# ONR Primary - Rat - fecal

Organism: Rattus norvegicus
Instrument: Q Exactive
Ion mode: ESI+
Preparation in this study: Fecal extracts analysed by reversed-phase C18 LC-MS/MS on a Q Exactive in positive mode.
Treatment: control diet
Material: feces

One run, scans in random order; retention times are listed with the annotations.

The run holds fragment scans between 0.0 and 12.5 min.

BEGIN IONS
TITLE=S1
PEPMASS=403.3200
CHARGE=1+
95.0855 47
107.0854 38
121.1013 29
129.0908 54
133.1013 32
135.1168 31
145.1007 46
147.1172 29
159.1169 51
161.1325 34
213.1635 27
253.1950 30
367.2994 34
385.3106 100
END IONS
The ion is C26H43O3+. Class: Steroids and steroid derivatives. Retention time: 4.80 min.
Peak assignments: m/z 385.3106 C26H41O2+; m/z 367.2994 C26H39O+; m/z 213.1635 C16H21+; m/z 161.1325 C12H17+; m/z 159.1169 C12H15+; m/z 147.1172 C11H15+; m/z 145.1007 C11H13+; m/z 135.1168 C10H15+; m/z 133.1013 C10H13+; m/z 129.0908 C7H13O2+; m/z 121.1013 C9H13+; m/z 107.0854 C8H11+; m/z 95.0855 C7H11+

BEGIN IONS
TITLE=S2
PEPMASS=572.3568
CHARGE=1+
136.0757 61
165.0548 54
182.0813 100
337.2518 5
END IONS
Likely formula C33H49NO7 ([M+H]+, ion C33H50NO7+). Class: Steroids and steroid derivatives. Retention time: 4.46 min.
Peak assignments: m/z 337.2518 C24H33O+; m/z 182.0813 C9H12NO3+; m/z 165.0548 C9H9O3+; m/z 136.0757 C8H10NO+

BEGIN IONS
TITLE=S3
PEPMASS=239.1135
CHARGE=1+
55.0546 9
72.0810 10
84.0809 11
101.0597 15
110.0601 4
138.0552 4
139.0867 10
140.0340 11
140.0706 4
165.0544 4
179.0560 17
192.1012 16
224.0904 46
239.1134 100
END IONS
The ion is C10H15N4O3+. Retention time: 0.40 min.
Peak assignments: m/z 239.1134 C10H15N4O3+ (precursor); m/z 224.0904 C9H12N4O3+•; m/z 192.1012 C9H12N4O+•; m/z 179.0560 C7H7N4O2+; m/z 140.0706 C7H10NO2+; m/z 140.0340 C6H6NO3+; m/z 139.0867 C7H11N2O+; m/z 138.0552 C7H8NO2+; m/z 110.0601 C6H8NO+; m/z 101.0597 C5H9O2+; m/z 84.0809 C5H10N+; m/z 72.0810 C4H10N+; m/z 55.0546 C4H7+

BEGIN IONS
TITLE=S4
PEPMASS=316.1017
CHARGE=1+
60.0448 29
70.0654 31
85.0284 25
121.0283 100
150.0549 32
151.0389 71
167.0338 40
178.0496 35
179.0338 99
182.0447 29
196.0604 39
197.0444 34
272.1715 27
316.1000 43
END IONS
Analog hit: N-acetylneuraminate | CC(=O)NC1C(O)CC(O)(C(=O)O)OC1C(O)C(O)CO | [M+H-2H2O]+ | delta +42.0106 | +C2H2O. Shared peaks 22, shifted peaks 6. That gives C13H18NO8+. The scaffold is a hypothesis. Retention time: 0.38 min.
Peak assignments: m/z 316.1000 C13H18NO8+ (precursor); m/z 197.0444 C9H9O5+; m/z 196.0604 C9H10NO4+; m/z 182.0447 C8H8NO4+; m/z 179.0338 C9H7O4+; m/z 178.0496 C9H8NO3+; m/z 167.0338 C8H7O4+; m/z 151.0389 C8H7O3+; m/z 150.0549 C8H8NO2+; m/z 121.0283 C7H5O2+; m/z 85.0284 C4H5O2+; m/z 60.0448 C2H6NO+

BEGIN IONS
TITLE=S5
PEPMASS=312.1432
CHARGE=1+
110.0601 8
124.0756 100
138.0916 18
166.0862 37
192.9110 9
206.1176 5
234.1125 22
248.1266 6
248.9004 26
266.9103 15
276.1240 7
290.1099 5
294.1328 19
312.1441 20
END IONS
The ion is C15H22NO6+. Retention time: 3.12 min.
Possible structures for C15H21NO6 [M+H]+ (probability): 13% Domoic acid, CC(=CC=CC(C)C(=O)O)C1CNC(C(=O)O)C1CC(=O)O; 87% none of these
Peak assignments: m/z 312.1441 C15H22NO6+ (precursor); m/z 294.1328 C15H20NO5+; m/z 276.1240 C15H18NO4+; m/z 234.1125 C13H16NO3+; m/z 206.1176 C12H16NO2+; m/z 166.0862 C9H12NO2+; m/z 138.0916 C8H12NO+; m/z 124.0756 C7H10NO+; m/z 110.0601 C6H8NO+

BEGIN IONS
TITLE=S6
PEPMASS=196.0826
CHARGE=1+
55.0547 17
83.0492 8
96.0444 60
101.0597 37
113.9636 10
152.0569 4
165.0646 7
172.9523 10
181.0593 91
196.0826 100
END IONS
Likely formula C7H9N5O2 ([M+H]+, ion C7H10N5O2+). Retention time: 0.45 min.
Possible structures for C7H9N5O2 [M+H]+ (probability): 18% 8-Aminotheophylline, Cn1c(=O)c2[nH]c(N)nc2n(C)c1=O; 7% 6-amino-2-methoxy-7-methyl-9H-purin-8-one, COc1nc(N)c2c(n1)[nH]c(=O)n2C; 6% 2-amino-6-methoxy-9-methyl-7H-purin-8-one, COc1nc(N)nc2c1[nH]c(=O)n2C; 69% none of these
Peak assignments: m/z 196.0826 C7H10N5O2+ (precursor); m/z 181.0593 C6H7N5O2+•; m/z 152.0569 C5H6N5O+; m/z 96.0444 C5H6NO+; m/z 55.0547 C4H7+

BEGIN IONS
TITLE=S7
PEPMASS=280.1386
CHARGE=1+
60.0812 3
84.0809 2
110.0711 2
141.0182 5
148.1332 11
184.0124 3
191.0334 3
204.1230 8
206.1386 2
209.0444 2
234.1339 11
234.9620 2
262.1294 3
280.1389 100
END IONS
Best ion formula, uncertain: C11H22NO7+. Retention time: 0.29 min.
Peak assignments: m/z 280.1389 C11H22NO7+ (precursor); m/z 262.1294 C11H20NO6+; m/z 234.1339 C10H20NO5+; m/z 206.1386 C9H20NO4+; m/z 204.1230 C9H18NO4+; m/z 148.1332 C7H18NO2+; m/z 141.0182 C6H5O4+; m/z 84.0809 C5H10N+; m/z 60.0812 C3H10N+

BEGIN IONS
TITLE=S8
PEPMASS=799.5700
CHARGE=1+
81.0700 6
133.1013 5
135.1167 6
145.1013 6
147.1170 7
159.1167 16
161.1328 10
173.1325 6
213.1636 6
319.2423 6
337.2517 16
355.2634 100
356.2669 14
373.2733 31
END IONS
The ion is C48H79O9+. Another ion of the same compound would help confirm this. Retention time: 4.53 min.
Peak assignments: m/z 373.2733 C24H37O3+; m/z 355.2634 C24H35O2+; m/z 337.2517 C24H33O+; m/z 319.2423 C24H31+; m/z 213.1636 C16H21+; m/z 173.1325 C13H17+; m/z 161.1328 C12H17+; m/z 159.1167 C12H15+; m/z 147.1170 C11H15+; m/z 145.1013 C11H13+; m/z 135.1167 C10H15+; m/z 133.1013 C10H13+; m/z 81.0700 C6H9+

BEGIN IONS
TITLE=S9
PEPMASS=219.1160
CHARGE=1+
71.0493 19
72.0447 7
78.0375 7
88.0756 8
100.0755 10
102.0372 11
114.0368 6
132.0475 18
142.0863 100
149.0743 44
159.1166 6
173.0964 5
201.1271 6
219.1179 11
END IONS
Likely formula C9H18N2O2S ([M+H]+, ion C9H19N2O2S+). Class: Carboxylic acids and derivatives. Retention time: 3.40 min.
Possible structures for C9H18N2O2S [M+H]+ (probability): 16% CC(C)C(=O)NCCC(=O)NCCS (in silico); 8% N-[3-oxo-3-(2-sulfanylethylamino)propyl]butanamide, CCCC(=O)NCCC(=O)NCCS; 76% none of these
Peak assignments: m/z 219.1179 C9H19N2O2S+ (precursor); m/z 149.0743 C5H13N2OS+; m/z 142.0863 C7H12NO2+; m/z 132.0475 C5H10NOS+; m/z 114.0368 C5H8NS+; m/z 102.0372 C4H8NS+; m/z 100.0755 C5H10NO+; m/z 88.0756 C4H10NO+; m/z 78.0375 C2H8NS+; m/z 72.0447 C3H6NO+; m/z 71.0493 C4H7O+

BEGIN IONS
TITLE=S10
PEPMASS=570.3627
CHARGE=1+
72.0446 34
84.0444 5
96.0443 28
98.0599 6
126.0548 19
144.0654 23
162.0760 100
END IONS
Likely formula C30H51NO9 ([M+H]+, ion C30H52NO9+). Class: Steroids and steroid derivatives. Retention time: 3.52 min.
Peak assignments: m/z 162.0760 C6H12NO4+; m/z 144.0654 C6H10NO3+; m/z 126.0548 C6H8NO2+; m/z 98.0599 C5H8NO+; m/z 96.0443 C5H6NO+; m/z 84.0444 C4H6NO+; m/z 72.0446 C3H6NO+

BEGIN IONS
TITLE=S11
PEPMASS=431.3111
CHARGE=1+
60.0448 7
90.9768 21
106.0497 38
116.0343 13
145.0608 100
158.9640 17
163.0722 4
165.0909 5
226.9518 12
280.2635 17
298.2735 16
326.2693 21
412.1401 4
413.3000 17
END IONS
Likely formula C22H42N2O6 ([M+H]+, ion C22H43N2O6+). Class: Carboxylic acids and derivatives. Retention time: 6.28 min.
Possible structures for C22H42N2O6 [M+H]+ (probability): 30% N-3-hydroxy-13-methyl-hexadecanoyl glycyl-serine, CC(C)CCCCCCCCCCCC(O)CC(=O)NCC(=O)NC(CO)C(=O)O; 3% CCCCCCCCCCCCCCC(O)CC(=O)NCC(=O)NC(CO)C(=O)O (in silico); 3% CCCC(C)CCCCCCCCCC(O)CC(=O)NCC(=O)NC(CO)C(=O)O; 64% none of these
Peak assignments: m/z 413.3000 C22H41N2O5+; m/z 326.2693 C19H36NO3+; m/z 298.2735 C18H36NO2+; m/z 280.2635 C18H34NO+; m/z 165.0909 C10H13O2+; m/z 163.0722 C5H11N2O4+; m/z 145.0608 C5H9N2O3+; m/z 116.0343 C4H6NO3+; m/z 106.0497 C3H8NO3+; m/z 60.0448 C2H6NO+

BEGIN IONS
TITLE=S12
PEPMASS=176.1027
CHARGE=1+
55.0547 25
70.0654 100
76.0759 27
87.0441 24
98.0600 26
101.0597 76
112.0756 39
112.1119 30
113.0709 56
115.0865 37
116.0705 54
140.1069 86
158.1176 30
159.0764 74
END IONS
Likely formula C6H13N3O3 ([M+H]+, ion C6H14N3O3+). Retention time: 0.27 min.
Possible structures for C6H13N3O3 [M+H]+ (probability): 30% Citrulline, NC(=O)NCCCC(N)C(=O)O; 11% 5-Guanidino-2-hydroxypentanoic acid, N=C(N)NCCCC(O)C(=O)O; 59% none of these
Peak assignments: m/z 159.0764 C6H11N2O3+; m/z 116.0705 C5H10NO2+; m/z 115.0865 C5H11N2O+; m/z 113.0709 C5H9N2O+; m/z 101.0597 C5H9O2+; m/z 98.0600 C5H8NO+; m/z 87.0441 C4H7O2+; m/z 76.0759 C3H10NO+; m/z 70.0654 C4H8N+; m/z 55.0547 C4H7+

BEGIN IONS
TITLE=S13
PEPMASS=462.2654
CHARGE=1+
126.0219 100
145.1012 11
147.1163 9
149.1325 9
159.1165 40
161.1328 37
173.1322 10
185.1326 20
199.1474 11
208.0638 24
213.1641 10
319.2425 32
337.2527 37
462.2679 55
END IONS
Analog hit: taurohyocholic acid | CC(CCC(=O)NCCS(=O)(=O)O)C1CCC2C3C(O)C(O)C4CC(O)CCC4(C)C3CCC12C | [M+H-2H2O]+ | delta -18.0106 | -H2O. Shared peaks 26, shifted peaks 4. That gives C26H40NO4S+. The scaffold is a hypothesis. Retention time: 3.70 min.
Peak assignments: m/z 462.2679 C26H40NO4S+ (precursor); m/z 337.2527 C24H33O+; m/z 319.2425 C24H31+; m/z 213.1641 C16H21+; m/z 208.0638 C7H14NO4S+; m/z 199.1474 C15H19+; m/z 185.1326 C14H17+; m/z 173.1322 C13H17+; m/z 161.1328 C12H17+; m/z 159.1165 C12H15+; m/z 149.1325 C11H17+; m/z 147.1163 C11H15+; m/z 145.1012 C11H13+; m/z 126.0219 C2H8NO3S+

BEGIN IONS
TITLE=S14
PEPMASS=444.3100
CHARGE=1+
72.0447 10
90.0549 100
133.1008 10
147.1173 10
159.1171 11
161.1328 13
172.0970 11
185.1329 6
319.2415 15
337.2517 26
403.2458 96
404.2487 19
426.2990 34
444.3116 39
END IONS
The ion is C27H42NO4+. Class: Steroids and steroid derivatives. Retention time: 4.14 min.
Peak assignments: m/z 444.3116 C27H42NO4+ (precursor); m/z 426.2990 C27H40NO3+; m/z 337.2517 C24H33O+; m/z 319.2415 C24H31+; m/z 185.1329 C14H17+; m/z 172.0970 C8H14NO3+; m/z 161.1328 C12H17+; m/z 159.1171 C12H15+; m/z 147.1173 C11H15+; m/z 133.1008 C10H13+; m/z 90.0549 C3H8NO2+; m/z 72.0447 C3H6NO+

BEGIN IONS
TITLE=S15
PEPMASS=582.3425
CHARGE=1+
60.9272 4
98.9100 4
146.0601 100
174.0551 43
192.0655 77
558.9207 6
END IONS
Likely formula C34H47NO7 ([M+H]+, ion C34H48NO7+). Class: Steroids and steroid derivatives. Retention time: 5.48 min.
Possible structures for C34H47NO7 [M+H]+ (probability): 17% CC(CCC(=O)O)C1CCC2C3C(O)CC4CC(OC(=O)CC5C(=O)Nc6ccccc65)CCC4(C)C3CC(O)C12C (in silico); 83% none of these
Peak assignments: m/z 192.0655 C10H10NO3+; m/z 174.0551 C10H8NO2+; m/z 146.0601 C9H8NO+

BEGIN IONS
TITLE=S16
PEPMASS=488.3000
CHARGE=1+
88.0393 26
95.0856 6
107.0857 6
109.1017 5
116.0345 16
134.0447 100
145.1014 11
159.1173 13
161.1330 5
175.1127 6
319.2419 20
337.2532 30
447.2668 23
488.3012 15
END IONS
The ion is C28H42NO6+. Class: Steroids and steroid derivatives. Retention time: 4.00 min.
Peak assignments: m/z 488.3012 C28H42NO6+ (precursor); m/z 337.2532 C24H33O+; m/z 319.2419 C24H31+; m/z 175.1127 C12H15O+; m/z 161.1330 C12H17+; m/z 159.1173 C12H15+; m/z 145.1014 C11H13+; m/z 134.0447 C4H8NO4+; m/z 116.0345 C4H6NO3+; m/z 109.1017 C8H13+; m/z 107.0857 C8H11+; m/z 95.0856 C7H11+; m/z 88.0393 C3H6NO2+

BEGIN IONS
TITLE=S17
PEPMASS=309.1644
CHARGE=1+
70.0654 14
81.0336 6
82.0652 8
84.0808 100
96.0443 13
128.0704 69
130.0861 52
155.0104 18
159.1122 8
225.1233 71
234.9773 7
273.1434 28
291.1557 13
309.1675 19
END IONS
Formula C12H24N2O7, ion [M+H]+. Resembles fructosyl-lysine (NC(CCCCNCC(=O)C(O)C(O)C(O)CO)C(=O)O) but not peak for peak; possibly an isomer. Compound class: Carboxylic acids and derivatives. Retention time: 0.32 min.
Peak assignments: m/z 309.1675 C12H25N2O7+ (precursor); m/z 291.1557 C12H23N2O6+; m/z 225.1233 C11H17N2O3+; m/z 159.1122 C7H15N2O2+; m/z 130.0861 C6H12NO2+; m/z 128.0704 C6H10NO2+; m/z 96.0443 C5H6NO+; m/z 84.0808 C5H10N+; m/z 82.0652 C5H8N+; m/z 81.0336 C5H5O+

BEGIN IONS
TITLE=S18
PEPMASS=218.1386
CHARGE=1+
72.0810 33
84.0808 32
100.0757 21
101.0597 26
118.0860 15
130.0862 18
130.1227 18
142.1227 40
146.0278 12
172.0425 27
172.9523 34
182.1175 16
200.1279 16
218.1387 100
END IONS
The ion is C10H20NO4+. Class: Carboxylic acids and derivatives. Retention time: 0.41 min.
Peak assignments: m/z 218.1387 C10H20NO4+ (precursor); m/z 200.1279 C10H18NO3+; m/z 182.1175 C10H16NO2+; m/z 142.1227 C8H16NO+; m/z 130.1227 C7H16NO+; m/z 130.0862 C6H12NO2+; m/z 118.0860 C5H12NO2+; m/z 101.0597 C5H9O2+; m/z 100.0757 C5H10NO+; m/z 84.0808 C5H10N+; m/z 72.0810 C4H10N+

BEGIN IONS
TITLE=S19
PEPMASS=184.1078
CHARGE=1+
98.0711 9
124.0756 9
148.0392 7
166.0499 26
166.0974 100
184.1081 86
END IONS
Likely formula C8H13N3O2 ([M+H]+, ion C8H14N3O2+). Retention time: 0.43 min.
Peak assignments: m/z 184.1081 C8H14N3O2+ (precursor); m/z 166.0974 C8H12N3O+; m/z 124.0756 C7H10NO+; m/z 98.0711 C4H8N3+

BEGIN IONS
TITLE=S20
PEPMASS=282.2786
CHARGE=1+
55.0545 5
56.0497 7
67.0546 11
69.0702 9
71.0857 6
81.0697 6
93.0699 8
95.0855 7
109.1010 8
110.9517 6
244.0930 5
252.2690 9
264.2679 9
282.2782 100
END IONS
The ion is C18H36NO+. Retention time: 5.80 min.
Peak assignments: m/z 282.2782 C18H36NO+ (precursor); m/z 264.2679 C18H34N+; m/z 252.2690 C17H34N+; m/z 109.1010 C8H13+; m/z 95.0855 C7H11+; m/z 93.0699 C7H9+; m/z 81.0697 C6H9+; m/z 71.0857 C5H11+; m/z 69.0702 C5H9+; m/z 67.0546 C5H7+; m/z 56.0497 C3H6N+; m/z 55.0545 C4H7+

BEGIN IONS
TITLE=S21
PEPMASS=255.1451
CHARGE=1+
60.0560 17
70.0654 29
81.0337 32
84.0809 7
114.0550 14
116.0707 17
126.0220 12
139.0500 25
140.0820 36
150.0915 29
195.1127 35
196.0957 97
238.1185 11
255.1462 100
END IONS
Likely formula C11H18N4O3 ([M+H]+, ion C11H19N4O3+). Class: Carboxylic acids and derivatives. Retention time: 0.46 min.
Peak assignments: m/z 255.1462 C11H19N4O3+ (precursor); m/z 238.1185 C11H16N3O3+; m/z 196.0957 C8H12N4O2+•; m/z 195.1127 C10H15N2O2+; m/z 150.0915 C9H12NO+; m/z 140.0820 C6H10N3O+; m/z 139.0500 C6H7N2O2+; m/z 116.0707 C5H10NO2+; m/z 114.0550 C5H8NO2+; m/z 84.0809 C5H10N+; m/z 81.0337 C5H5O+; m/z 70.0654 C4H8N+

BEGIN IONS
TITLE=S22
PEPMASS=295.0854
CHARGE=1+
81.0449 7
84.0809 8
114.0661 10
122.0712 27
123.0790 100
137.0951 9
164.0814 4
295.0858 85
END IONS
Likely formula C12H14N4O3S ([M+H]+, ion C12H15N4O3S+). Retention time: 0.48 min.
Possible structures for C12H14N4O3S [M+H]+ (probability): 13% Cc1ncc(Cn2c(C)c(CC(=O)O)sc2=O)c(N)n1 (in silico); 87% none of these
Peak assignments: m/z 295.0858 C12H15N4O3S+ (precursor); m/z 164.0814 C8H10N3O+; m/z 123.0790 C6H9N3+•; m/z 122.0712 C6H8N3+; m/z 114.0661 C4H8N3O+; m/z 84.0809 C5H10N+; m/z 81.0449 C4H5N2+

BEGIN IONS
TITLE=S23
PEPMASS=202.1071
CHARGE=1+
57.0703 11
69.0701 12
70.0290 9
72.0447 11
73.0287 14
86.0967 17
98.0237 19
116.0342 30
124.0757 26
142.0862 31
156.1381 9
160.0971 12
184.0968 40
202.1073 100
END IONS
C9H17NO5, seen as [M+H-H2O]+. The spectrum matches pantothenic acid, CC(C)(CO)C(O)C(=O)NCCC(=O)O (MSI level 2). Compound class: Organic oxygen compounds > Organooxygen compounds. Retention time: 0.53 min.
Peak assignments: m/z 202.1073 C9H16NO4+ (precursor); m/z 184.0968 C9H14NO3+; m/z 160.0971 C7H14NO3+; m/z 142.0862 C7H12NO2+; m/z 124.0757 C7H10NO+; m/z 116.0342 C4H6NO3+ (*C(=O)NCCC(=O)O); m/z 98.0237 C4H4NO2+; m/z 86.0967 C5H12N+; m/z 73.0287 C3H5O2+; m/z 72.0447 C3H6NO+; m/z 70.0290 C3H4NO+; m/z 69.0701 C5H9+; m/z 57.0703 C4H9+

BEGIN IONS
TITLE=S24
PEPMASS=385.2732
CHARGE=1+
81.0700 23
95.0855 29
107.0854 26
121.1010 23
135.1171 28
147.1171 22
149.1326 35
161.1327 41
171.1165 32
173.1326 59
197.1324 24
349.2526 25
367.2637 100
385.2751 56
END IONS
Level 3: related to the [M+H-2H2O]+ ion of a known compound, CC(CCC(=O)O)C1CCC2C3C(O)C(C)C4CC(O)CCC4(C)C3CC(O)C12C, with -H2 (-2.0157 Da). (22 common, 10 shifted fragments) Ion formula C25H37O3+. Treat the relationship as a lead only. Retention time: 4.94 min.
Peak assignments: m/z 385.2751 C25H37O3+ (precursor); m/z 367.2637 C25H35O2+; m/z 349.2526 C25H33O+; m/z 197.1324 C15H17+; m/z 173.1326 C13H17+; m/z 171.1165 C13H15+; m/z 161.1327 C12H17+; m/z 149.1326 C11H17+; m/z 147.1171 C11H15+; m/z 135.1171 C10H15+; m/z 121.1010 C9H13+; m/z 107.0854 C8H11+; m/z 95.0855 C7H11+
